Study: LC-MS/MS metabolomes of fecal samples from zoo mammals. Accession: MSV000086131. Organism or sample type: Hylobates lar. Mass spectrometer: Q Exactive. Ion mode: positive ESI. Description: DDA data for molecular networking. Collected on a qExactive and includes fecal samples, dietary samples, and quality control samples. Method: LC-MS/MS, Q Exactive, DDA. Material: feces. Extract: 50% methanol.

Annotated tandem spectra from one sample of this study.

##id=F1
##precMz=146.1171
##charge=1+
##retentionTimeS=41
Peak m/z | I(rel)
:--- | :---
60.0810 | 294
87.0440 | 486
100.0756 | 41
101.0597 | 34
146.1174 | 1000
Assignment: Composition C7H16NO2+; not identified further. Estimated probability 1.00.
Peak assignments: 146.1174 precursor; 101.0597 C5H9O2+; 100.0756 C5H10NO+; 87.0440 C4H7O2+; 60.0810 C3H10N+

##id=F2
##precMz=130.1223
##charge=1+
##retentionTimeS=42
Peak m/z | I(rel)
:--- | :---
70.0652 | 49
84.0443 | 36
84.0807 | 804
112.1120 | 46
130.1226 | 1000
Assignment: Composition C7H16NO+; not identified further. Estimated probability 1.00.
Peak assignments: 130.1226 precursor; 112.1120 C7H14N+; 84.0807 C5H10N+; 70.0652 C4H8N+

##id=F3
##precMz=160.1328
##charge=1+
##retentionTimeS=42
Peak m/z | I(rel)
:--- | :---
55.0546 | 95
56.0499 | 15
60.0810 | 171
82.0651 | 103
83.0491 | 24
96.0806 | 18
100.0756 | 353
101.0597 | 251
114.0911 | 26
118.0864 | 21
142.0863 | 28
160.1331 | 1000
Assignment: Composition C8H18NO2+; not identified further. Class: Carboxylic acids and derivatives. Estimated probability 1.00.
Peak assignments: 160.1331 precursor; 118.0864 C5H12NO2+; 114.0911 C6H12NO+; 101.0597 C5H9O2+; 100.0756 C5H10NO+; 96.0806 C6H10N+; 83.0491 C5H7O+; 82.0651 C5H8N+; 60.0810 C3H10N+; 56.0499 C3H6N+; 55.0546 C4H7+

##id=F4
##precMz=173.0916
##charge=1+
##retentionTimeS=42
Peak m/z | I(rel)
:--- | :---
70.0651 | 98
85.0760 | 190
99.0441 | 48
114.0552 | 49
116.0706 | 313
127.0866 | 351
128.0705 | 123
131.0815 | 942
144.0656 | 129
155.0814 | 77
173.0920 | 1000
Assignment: Composition C7H13N2O3+; not identified further. Class: Carboxylic acids and derivatives. Estimated probability 1.00.
Peak assignments: 173.0920 precursor; 155.0814 C7H11N2O2+; 144.0656 C6H10NO3+; 131.0815 C5H11N2O2+; 128.0705 C6H10NO2+; 127.0866 C6H11N2O+; 116.0706 C5H10NO2+; 114.0552 C5H8NO2+; 99.0441 C5H7O2+; 85.0760 C4H9N2+; 70.0651 C4H8N+

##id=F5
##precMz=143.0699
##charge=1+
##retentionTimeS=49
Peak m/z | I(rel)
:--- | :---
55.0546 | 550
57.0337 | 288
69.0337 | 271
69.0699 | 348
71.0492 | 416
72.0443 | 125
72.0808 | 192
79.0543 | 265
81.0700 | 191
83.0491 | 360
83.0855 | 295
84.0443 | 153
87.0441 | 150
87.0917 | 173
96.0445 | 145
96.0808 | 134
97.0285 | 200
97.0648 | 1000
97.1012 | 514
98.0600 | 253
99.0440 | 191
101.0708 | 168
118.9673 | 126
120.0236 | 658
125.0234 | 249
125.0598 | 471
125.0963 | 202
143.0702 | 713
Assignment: Composition C7H11O3+; not identified further. Estimated probability 0.98.
Peak assignments: 143.0702 precursor; 125.0598 C7H9O2+; 99.0440 C5H7O2+; 97.0648 C6H9O+; 97.0285 C5H5O2+; 87.0441 C4H7O2+; 83.0491 C5H7O+; 81.0700 C6H9+; 79.0543 C6H7+; 71.0492 C4H7O+; 69.0699 C5H9+; 69.0337 C4H5O+; 57.0337 C3H5O+; 55.0546 C4H7+

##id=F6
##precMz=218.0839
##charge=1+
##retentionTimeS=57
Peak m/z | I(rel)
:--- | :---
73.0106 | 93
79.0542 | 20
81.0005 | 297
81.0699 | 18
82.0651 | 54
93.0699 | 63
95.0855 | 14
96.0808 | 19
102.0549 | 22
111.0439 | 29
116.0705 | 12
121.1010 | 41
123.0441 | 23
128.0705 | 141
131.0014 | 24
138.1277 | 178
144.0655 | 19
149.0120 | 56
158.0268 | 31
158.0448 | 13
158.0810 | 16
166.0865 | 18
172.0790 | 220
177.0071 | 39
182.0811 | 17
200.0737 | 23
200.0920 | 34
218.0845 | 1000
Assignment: Likely formula C9H15NO3S ([M+H]+, ion C9H16NO3S+). Estimated probability 0.74.
Peak assignments: 218.0845 precursor; 200.0737 C9H14NO2S+; 182.0811 C9H12NO3+; 172.0790 C8H14NOS+; 166.0865 C9H12NO2+; 158.0810 C7H12NO3+; 158.0268 C6H8NO2S+; 144.0655 C6H10NO3+; 138.1277 C9H16N+; 128.0705 C6H10NO2+; 123.0441 C7H7O2+; 121.1010 C9H13+; 116.0705 C5H10NO2+; 111.0439 C6H7O2+; 102.0549 C4H8NO2+; 96.0808 C6H10N+; 95.0855 C7H11+; 93.0699 C7H9+; 82.0651 C5H8N+; 81.0699 C6H9+; 81.0005 CH5O2S+; 79.0542 C6H7+; 73.0106 C3H5S+

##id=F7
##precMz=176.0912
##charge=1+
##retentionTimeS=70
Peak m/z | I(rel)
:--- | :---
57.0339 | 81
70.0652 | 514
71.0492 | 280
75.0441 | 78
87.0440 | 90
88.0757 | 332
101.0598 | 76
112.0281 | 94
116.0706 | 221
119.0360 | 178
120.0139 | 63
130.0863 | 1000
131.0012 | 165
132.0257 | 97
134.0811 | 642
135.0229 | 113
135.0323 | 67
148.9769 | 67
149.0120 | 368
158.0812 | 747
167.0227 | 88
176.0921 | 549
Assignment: Likely formula C7H13NO4 ([M+H]+, ion C7H14NO4+). Estimated probability 0.93.
Peak assignments: 176.0921 precursor; 158.0812 C7H12NO3+; 134.0811 C5H12NO3+; 130.0863 C6H12NO2+; 116.0706 C5H10NO2+; 101.0598 C5H9O2+; 88.0757 C4H10NO+; 87.0440 C4H7O2+; 75.0441 C3H7O2+; 71.0492 C4H7O+; 70.0652 C4H8N+; 57.0339 C3H5O+
Chance of each structure for C7H13NO4 [M+H]+: 14% 2-acetamido-5-hydroxypentanoic acid, CC(=O)NC(CCCO)C(=O)O (in silico); 86% other

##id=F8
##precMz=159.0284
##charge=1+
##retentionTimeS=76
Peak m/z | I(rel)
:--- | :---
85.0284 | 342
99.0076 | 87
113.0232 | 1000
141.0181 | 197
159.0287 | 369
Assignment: Composition C6H7O5+; not identified further. Estimated probability 1.00.
Peak assignments: 159.0287 precursor; 141.0181 C6H5O4+; 113.0232 C5H5O3+; 99.0076 C4H3O3+; 85.0284 C4H5O2+

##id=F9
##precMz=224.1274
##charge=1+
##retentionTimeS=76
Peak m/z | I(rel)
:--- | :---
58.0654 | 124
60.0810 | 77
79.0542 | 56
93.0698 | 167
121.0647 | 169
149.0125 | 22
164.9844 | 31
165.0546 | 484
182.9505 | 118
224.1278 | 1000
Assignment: Composition C12H18NO3+; not identified further. Estimated probability 1.00.
Peak assignments: 224.1278 precursor; 165.0546 C9H9O3+; 121.0647 C8H9O+; 93.0698 C7H9+; 79.0542 C6H7+; 60.0810 C3H10N+; 58.0654 C3H8N+
Chance of each structure for C12H18NO3 [M]+: 10% tyrosine betaine, C[N+](C)(C)C(Cc1ccc(O)cc1)C(=O)O; 5% C[N+](C)(C)CC(OC(=O)O)c1ccccc1 (in silico); 85% other

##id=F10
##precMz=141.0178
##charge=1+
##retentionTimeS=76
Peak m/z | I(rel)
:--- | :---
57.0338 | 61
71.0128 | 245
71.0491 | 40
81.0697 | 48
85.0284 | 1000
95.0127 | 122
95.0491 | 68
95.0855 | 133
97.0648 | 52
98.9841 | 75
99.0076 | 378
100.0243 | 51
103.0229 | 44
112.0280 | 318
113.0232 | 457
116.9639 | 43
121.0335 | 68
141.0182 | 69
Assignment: Composition C6H5O4+; not identified further. Estimated probability 0.99.
Peak assignments: 141.0182 precursor; 113.0232 C5H5O3+; 99.0076 C4H3O3+; 95.0127 C5H3O2+; 85.0284 C4H5O2+; 71.0128 C3H3O2+; 57.0338 C3H5O+

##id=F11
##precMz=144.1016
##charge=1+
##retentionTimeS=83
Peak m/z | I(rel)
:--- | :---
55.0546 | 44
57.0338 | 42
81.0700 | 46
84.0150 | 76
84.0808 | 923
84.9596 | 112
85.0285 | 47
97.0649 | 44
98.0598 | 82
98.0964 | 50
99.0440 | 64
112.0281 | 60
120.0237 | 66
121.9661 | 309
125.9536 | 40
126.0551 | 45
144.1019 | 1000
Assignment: Composition C7H14NO2+; not identified further. Estimated probability 0.99.
Peak assignments: 144.1019 precursor; 99.0440 C5H7O2+; 98.0964 C6H12N+; 98.0598 C5H8NO+; 97.0649 C6H9O+; 85.0285 C4H5O2+; 84.0808 C5H10N+; 81.0700 C6H9+; 57.0338 C3H5O+; 55.0546 C4H7+

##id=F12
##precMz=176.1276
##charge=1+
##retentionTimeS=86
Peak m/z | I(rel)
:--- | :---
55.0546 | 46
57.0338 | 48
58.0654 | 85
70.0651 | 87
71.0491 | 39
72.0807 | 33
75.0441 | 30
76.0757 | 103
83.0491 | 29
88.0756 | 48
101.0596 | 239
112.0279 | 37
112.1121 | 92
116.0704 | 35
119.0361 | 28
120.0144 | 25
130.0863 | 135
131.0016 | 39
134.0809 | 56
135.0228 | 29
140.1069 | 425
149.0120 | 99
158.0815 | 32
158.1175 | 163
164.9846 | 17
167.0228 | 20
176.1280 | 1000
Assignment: Likely formula C8H17NO3 ([M+H]+, ion C8H18NO3+). Estimated probability 0.97.
Peak assignments: 176.1280 precursor; 158.1175 C8H16NO2+; 140.1069 C8H14NO+; 134.0809 C5H12NO3+; 130.0863 C6H12NO2+; 116.0704 C5H10NO2+; 112.1121 C7H14N+; 101.0596 C5H9O2+; 88.0756 C4H10NO+; 83.0491 C5H7O+; 76.0757 C3H10NO+; 75.0441 C3H7O2+; 72.0807 C4H10N+; 71.0491 C4H7O+; 70.0651 C4H8N+; 58.0654 C3H8N+; 57.0338 C3H5O+; 55.0546 C4H7+
Chance of each structure for C8H17NO3 [M+H]+: 28% 5-(2-hydroxypropylamino)pentanoic acid, CC(O)CNCCCCC(=O)O; 9% 5-(1-hydroxypropan-2-ylamino)pentanoic acid, CC(CO)NCCCCC(=O)O; 63% other

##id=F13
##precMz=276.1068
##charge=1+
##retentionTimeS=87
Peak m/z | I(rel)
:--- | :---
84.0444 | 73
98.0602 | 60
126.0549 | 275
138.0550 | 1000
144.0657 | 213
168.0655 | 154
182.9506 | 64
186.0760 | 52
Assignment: Composition C11H18NO7+; not identified further. Class: Organooxygen compounds. Estimated probability 1.00.
Peak assignments: 186.0760 C8H12NO4+; 168.0655 C8H10NO3+; 144.0657 C6H10NO3+; 138.0550 C7H8NO2+; 126.0549 C6H8NO2+; 98.0602 C5H8NO+; 84.0444 C4H6NO+

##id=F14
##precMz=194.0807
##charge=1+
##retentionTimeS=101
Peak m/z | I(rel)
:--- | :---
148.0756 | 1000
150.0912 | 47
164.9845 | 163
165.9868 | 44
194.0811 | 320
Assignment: Composition C10H12NO3+; not identified further. Another ion of the same compound would help confirm this. Estimated probability 0.92.
Peak assignments: 194.0811 precursor; 150.0912 C9H12NO+; 148.0756 C9H10NO+

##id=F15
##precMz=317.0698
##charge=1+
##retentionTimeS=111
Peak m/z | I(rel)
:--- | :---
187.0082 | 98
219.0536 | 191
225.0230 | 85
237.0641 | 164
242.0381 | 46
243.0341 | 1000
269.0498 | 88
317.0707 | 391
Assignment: No confident match or formula.

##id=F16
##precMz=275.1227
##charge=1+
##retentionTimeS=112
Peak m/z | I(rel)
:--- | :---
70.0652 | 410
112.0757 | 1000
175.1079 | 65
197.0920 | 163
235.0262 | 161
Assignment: Likely formula C11H18N2O6 ([M+H]+, ion C11H19N2O6+). Class: Carboxylic acids and derivatives. Estimated probability 0.97.
Peak assignments: 197.0920 C9H13N2O3+; 175.1079 C7H15N2O3+; 112.0757 C6H10NO+; 70.0652 C4H8N+
Chance of each structure for C11H18N2O6 [M+H]+: 19% CC(=O)NCCCC(NC(=O)CCC(=O)O)C(=O)O (in silico); 5% CC(=O)NC(CCCNC(=O)CCC(=O)O)C(=O)O (in silico); 76% other

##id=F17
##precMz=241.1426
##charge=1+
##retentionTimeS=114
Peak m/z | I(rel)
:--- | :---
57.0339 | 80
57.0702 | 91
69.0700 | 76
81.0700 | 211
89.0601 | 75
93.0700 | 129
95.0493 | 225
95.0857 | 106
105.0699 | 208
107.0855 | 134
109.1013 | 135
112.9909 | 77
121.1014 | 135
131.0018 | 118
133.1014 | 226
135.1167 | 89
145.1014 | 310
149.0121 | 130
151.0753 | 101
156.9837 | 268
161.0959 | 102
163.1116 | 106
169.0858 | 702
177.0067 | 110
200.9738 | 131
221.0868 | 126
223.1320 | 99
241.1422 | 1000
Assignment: Likely formula C13H20O4 ([M+H]+, ion C13H21O4+). Estimated probability 0.92.
Peak assignments: 241.1422 precursor; 223.1320 C13H19O3+; 169.0858 C9H13O3+; 163.1116 C11H15O+; 161.0959 C11H13O+; 151.0753 C9H11O2+; 145.1014 C11H13+; 135.1167 C10H15+; 133.1014 C10H13+; 121.1014 C9H13+; 109.1013 C8H13+; 107.0855 C8H11+; 105.0699 C8H9+; 95.0857 C7H11+; 95.0493 C6H7O+; 93.0700 C7H9+; 89.0601 C4H9O2+; 81.0700 C6H9+; 69.0700 C5H9+; 57.0702 C4H9+; 57.0339 C3H5O+

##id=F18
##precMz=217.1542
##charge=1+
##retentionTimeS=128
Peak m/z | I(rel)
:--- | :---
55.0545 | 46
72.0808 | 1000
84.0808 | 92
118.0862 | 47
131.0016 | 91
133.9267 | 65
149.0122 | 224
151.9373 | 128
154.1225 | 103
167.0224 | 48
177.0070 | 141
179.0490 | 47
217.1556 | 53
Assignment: Likely formula C10H20N2O3 ([M+H]+, ion C10H21N2O3+). Class: Carboxylic acids and derivatives. Estimated probability 0.98.
Peak assignments: 217.1556 precursor; 154.1225 C9H16NO+; 118.0862 C5H12NO2+; 84.0808 C5H10N+; 72.0808 C4H10N+; 55.0545 C4H7+

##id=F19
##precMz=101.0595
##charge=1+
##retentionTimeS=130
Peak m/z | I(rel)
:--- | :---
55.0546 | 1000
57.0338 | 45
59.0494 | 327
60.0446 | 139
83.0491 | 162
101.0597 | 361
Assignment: Composition C5H9O2+; not identified further. Class: Lactones. May be an in-source fragment. Estimated probability 1.00.
Peak assignments: 101.0597 precursor; 83.0491 C5H7O+; 59.0494 C3H7O+; 57.0338 C3H5O+; 55.0546 C4H7+

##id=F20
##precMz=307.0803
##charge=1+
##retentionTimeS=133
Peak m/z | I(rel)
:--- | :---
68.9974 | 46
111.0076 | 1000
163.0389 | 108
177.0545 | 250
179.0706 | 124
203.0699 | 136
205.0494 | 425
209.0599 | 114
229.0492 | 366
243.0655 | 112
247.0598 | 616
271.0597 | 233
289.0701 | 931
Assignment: Composition C15H15O7+; not identified further. Estimated probability 0.99.
Peak assignments: 289.0701 C15H13O6+; 271.0597 C15H11O5+; 247.0598 C13H11O5+; 243.0655 C14H11O4+; 229.0492 C13H9O4+; 209.0599 C14H9O2+; 205.0494 C11H9O4+; 203.0699 C12H11O3+; 179.0706 C10H11O3+; 177.0545 C10H9O3+; 163.0389 C9H7O3+; 111.0076 C5H3O3+; 68.9974 C3HO2+

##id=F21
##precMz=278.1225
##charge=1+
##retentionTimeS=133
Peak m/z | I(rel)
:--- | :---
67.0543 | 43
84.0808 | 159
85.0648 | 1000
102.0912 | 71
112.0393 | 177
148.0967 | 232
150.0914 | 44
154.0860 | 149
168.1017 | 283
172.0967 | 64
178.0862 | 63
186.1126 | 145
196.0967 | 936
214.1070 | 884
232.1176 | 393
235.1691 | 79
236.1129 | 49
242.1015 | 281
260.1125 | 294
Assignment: Likely formula C11H19NO7 ([M+H]+, ion C11H20NO7+). Class: Carboxylic acids and derivatives. Estimated probability 0.99.
Peak assignments: 260.1125 C11H18NO6+; 242.1015 C11H16NO5+; 236.1129 C9H18NO6+; 232.1176 C10H18NO5+; 214.1070 C10H16NO4+; 196.0967 C10H14NO3+; 186.1126 C9H16NO3+; 178.0862 C10H12NO2+; 172.0967 C8H14NO3+; 168.1017 C9H14NO2+; 154.0860 C8H12NO2+; 150.0914 C9H12NO+; 148.0967 C6H14NO3+; 112.0393 C5H6NO2+; 102.0912 C5H12NO+; 85.0648 C5H9O+; 84.0808 C5H10N+; 67.0543 C5H7+

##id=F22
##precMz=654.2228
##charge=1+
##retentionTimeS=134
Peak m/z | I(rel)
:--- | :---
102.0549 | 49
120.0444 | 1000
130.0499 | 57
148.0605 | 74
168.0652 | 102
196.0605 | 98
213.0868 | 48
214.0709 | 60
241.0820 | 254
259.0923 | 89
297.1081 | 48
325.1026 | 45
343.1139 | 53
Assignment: Composition C27H36N5O14+; not identified further. Class: Carboxylic acids and derivatives. Estimated probability 0.95.
Peak assignments: 343.1139 C14H19N2O8+; 325.1026 C14H17N2O7+; 297.1081 C13H17N2O6+; 259.0923 C10H15N2O6+; 241.0820 C10H13N2O5+; 214.0709 C9H12NO5+; 213.0868 C9H13N2O4+; 196.0605 C9H10NO4+; 168.0652 C8H10NO3+; 148.0605 C5H10NO4+; 130.0499 C5H8NO3+; 120.0444 C7H6NO+; 102.0549 C4H8NO2+
